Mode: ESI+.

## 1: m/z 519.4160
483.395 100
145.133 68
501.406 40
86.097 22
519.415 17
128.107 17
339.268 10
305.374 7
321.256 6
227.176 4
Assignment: Fragment formulas: 483.395 C31H51N2O2+, 145.133 C7H17N2O+. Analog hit: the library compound | CC(CCC(=O)N1CCNCC1)C1CCC2C3C(O)CC4CC(O)CCC4(C)C3CCC12C | [M+H]+ | delta +58.0419 | +C3H6O. 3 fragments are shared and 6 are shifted. Ion C31H55N2O4+, neutral C31H54N2O4. Treat the relationship as a lead only. Retention 375 s.

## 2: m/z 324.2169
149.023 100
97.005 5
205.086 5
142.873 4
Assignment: Composition C18H30NO4+; not identified further. Class: Benzene and substituted derivatives. Retention 409 s.
Chance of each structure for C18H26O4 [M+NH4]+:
- Dipentyl phthalate, CCCCCOC(=O)c1ccccc1C(=O)OCCCCC 0.11
- other 0.89

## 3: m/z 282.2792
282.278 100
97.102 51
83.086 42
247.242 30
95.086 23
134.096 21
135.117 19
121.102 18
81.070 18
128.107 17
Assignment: Composition C18H36NO+; not identified further. Class: Fatty Acyls. May be an in-source fragment. Retention 433 s.

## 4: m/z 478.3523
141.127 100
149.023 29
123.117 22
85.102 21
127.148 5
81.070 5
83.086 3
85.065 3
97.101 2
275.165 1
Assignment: Best ion formula, uncertain: C28H48NO5+. Retention 437 s.

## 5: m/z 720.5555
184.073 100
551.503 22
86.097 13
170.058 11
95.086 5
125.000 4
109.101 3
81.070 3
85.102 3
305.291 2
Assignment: Fragments: 551.503 C35H67O4+, 184.073 C5H15NO4P+, 170.058 C4H13NO4P+, 95.086 C7H11+, 86.097 C5H12N+. [M+H]+ of PC 31:0, C39H78NO8P (rule-based lipid annotation). Sum composition; the individual chains are not resolved. Retention 533 s.

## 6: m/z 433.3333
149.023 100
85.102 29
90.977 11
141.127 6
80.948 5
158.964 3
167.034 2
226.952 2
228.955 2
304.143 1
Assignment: Likely formula C27H44O4 ([M+H]+, ion C27H45O4+). Retention 536 s.

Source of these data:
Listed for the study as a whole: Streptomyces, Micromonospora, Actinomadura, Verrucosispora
Instrument: Q Exactive
Method: Q Exactive, C18, positive mode
Extract: ethyl acetate
Medium: medium A1
Time: 7 days
Strain: PTE-068
Material: bacterial culture crude extract
Study: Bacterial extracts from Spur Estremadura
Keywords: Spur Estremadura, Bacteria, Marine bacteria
